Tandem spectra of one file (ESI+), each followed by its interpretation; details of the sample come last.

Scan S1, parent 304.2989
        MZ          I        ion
  105.0702      10000    C8H9+
  259.2433       9570
  119.0864       6025   C9H11+
   91.0546       4490    C7H7+
  304.2999       3640 C21H38N+ (precursor)
  147.1170       2825  C11H15+
  260.2464       2449
  133.1014       1934  C10H13+
  175.1484       1740  C13H19+
  245.2274       1578 C18H29+ loss of C3H9N
  161.1330       1246  C12H17+
  212.2400       1203
  117.0700        977    C9H9+
  103.0543        870    C8H7+
Call: Ion formula C21H38N+; adduct and structure open. Retention time: 37.3 min.

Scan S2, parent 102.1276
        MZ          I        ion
  102.1279      10000 C6H16N+ (precursor)
   58.0650       2659 C3H8N+ loss of C3H8
   74.0964       1265 C4H12N+ loss of C2H4
   46.0650        623 C2H8N+ loss of C4H8
   72.0801        457 C4H10N+ loss of C2H6
   59.0598        389
   75.0994        155
   60.0633         94
Call: Ion C6H16N+, likely [M+H]+ of C6H15N; structure open. Likely class: Organonitrogen compounds. Retention time: 37.3 min.
Structure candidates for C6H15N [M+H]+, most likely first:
- Triethylamine, CCN(CC)CC, p=0.55
- not listed, p=0.45

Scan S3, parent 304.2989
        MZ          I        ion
  259.2417      10000 C19H31+ loss of C2H7N
  119.0852       5601   C9H11+
  105.0704       5400    C8H9+
   91.0546       3748    C7H7+
  260.2452       2479
  304.2985       2148 C21H38N+ (precursor)
  245.2267       1846 C18H29+ loss of C3H9N
  133.1018       1625  C10H13+
  147.1176       1185  C11H15+
  131.0865       1166  C10H11+
  118.0773        762
  161.1330        698  C12H17+
  246.2273        688
  189.1658        670
Call: Ion formula C21H38N+; adduct and structure open. Retention time: 37.3 min.

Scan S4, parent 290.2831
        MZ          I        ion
  105.0698      10000    C8H9+
  245.2263       5625 C18H29+ loss of C2H7N
  133.1010       4395  C10H13+
   91.0541       4048    C7H7+
  119.0850       1631   C9H11+
  246.2292        992
  106.0728        944
  104.0623        927
  147.1165        704  C11H15+
  117.0697        680    C9H9+
  161.1320        669  C12H17+
  290.2831        576 C20H36N+ (precursor)
  189.1635        441  C14H21+
   97.1016        415   C7H13+
Call: Ion formula C20H36N+; adduct and structure open. Retention time: 37.3 min.

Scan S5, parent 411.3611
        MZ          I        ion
  411.3614      10000 C29H47O+ (precursor)
  109.0648       1230   C7H9O+
   97.0651       1191   C6H9O+
  107.0866        626
   83.0854        526   C6H11+
  161.1321        431  C12H17+
  123.0807        397  C8H11O+
   91.0550        386    C7H7+
   69.0699        369    C5H9+
  109.1006        347   C8H13+
   81.0697        330    C6H9+
   80.0554        302
  101.0724        296
  131.0851        291  C10H11+
Call: Ion formula C29H47O+; adduct and structure open. Likely class: Steroids and steroid derivatives. Retention time: 37.3 min.
Structure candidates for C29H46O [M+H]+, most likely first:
- Stigmasta-4,22-dien-3-one, CCC(C=CC(C)C1CCC2C3CCC4=CC(=O)CCC4(C)C3CCC12C)C(C)C, p=0.20
- CC(C)=C(C)CCC(C)C1CCC2C3C(C)CC4=CC(=O)CCC4(C)C3CCC12C, p=0.06
- C=C(CCC(C)C1CCC2C3CCC4=CC(=O)CCC4(C)C3CCC12C)C(C)(C)C, p=0.04
- C=C(C)C(C)(C)CCC(C)C1CCC2C3CCC4=CC(=O)CCC4(C)C3CCC12C, p=0.04
- C=C(CCC(C)C1CCC2C3CCC4=CC(=O)CCC4(C)C3CCC12C)C(C)CC, p=0.03
- not listed, p=0.63

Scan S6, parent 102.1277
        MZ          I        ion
  102.1281      10000 C6H16N+ (precursor)
   58.0652       2463 C3H8N+ loss of C3H8
   74.0963       1294 C4H12N+ loss of C2H4
   46.0649        717 C2H8N+ loss of C4H8
   72.0815        494 C4H10N+ loss of C2H6
   59.0600        491
   73.0841         96
   59.0812         81
   75.1005         81
Call: Ion C6H16N+, likely [M+H]+ of C6H15N; structure open. Likely class: Organonitrogen compounds. Retention time: 37.3 min.
Structure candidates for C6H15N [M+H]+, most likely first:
- Triethylamine, CCN(CC)CC, p=0.55
- not listed, p=0.45

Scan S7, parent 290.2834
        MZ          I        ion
  105.0698      10000    C8H9+
  245.2264       5513 C18H29+ loss of C2H7N
   91.0544       4595    C7H7+
  133.1009       3665  C10H13+
  119.0860       1970   C9H11+
  104.0620       1079   C8H8+•
  117.0697        867    C9H9+
  106.0739        762
  246.2293        672
  147.1172        652  C11H15+
  175.1487        591  C13H19+
   92.0576        522
  103.0546        478    C8H7+
  290.2853        478 C20H36N+ (precursor)
Call: Ion formula C20H36N+; adduct and structure open. Retention time: 37.3 min.

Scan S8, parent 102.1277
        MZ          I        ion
  102.1280      10000 C6H16N+ (precursor)
   58.0655       2219 C3H8N+ loss of C3H8
   74.0967       1279 C4H12N+ loss of C2H4
   72.0811        660 C4H10N+ loss of C2H6
   46.0648        439 C2H8N+ loss of C4H8
   59.0603        380
   75.1017        120
   73.0848        117
   67.9998         99
   58.0277         85
Call: Ion C6H16N+, likely [M+H]+ of C6H15N; structure open. Likely class: Organonitrogen compounds. Retention time: 37.4 min.
Structure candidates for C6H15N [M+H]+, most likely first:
- Triethylamine, CCN(CC)CC, p=0.55
- not listed, p=0.45

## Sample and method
Organism or sample type: Stereospermum acuminatissimum
Study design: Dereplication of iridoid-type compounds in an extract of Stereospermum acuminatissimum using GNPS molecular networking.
Study: extraction of irridoids from stereospermum genus.
Tags: iridoids
Repository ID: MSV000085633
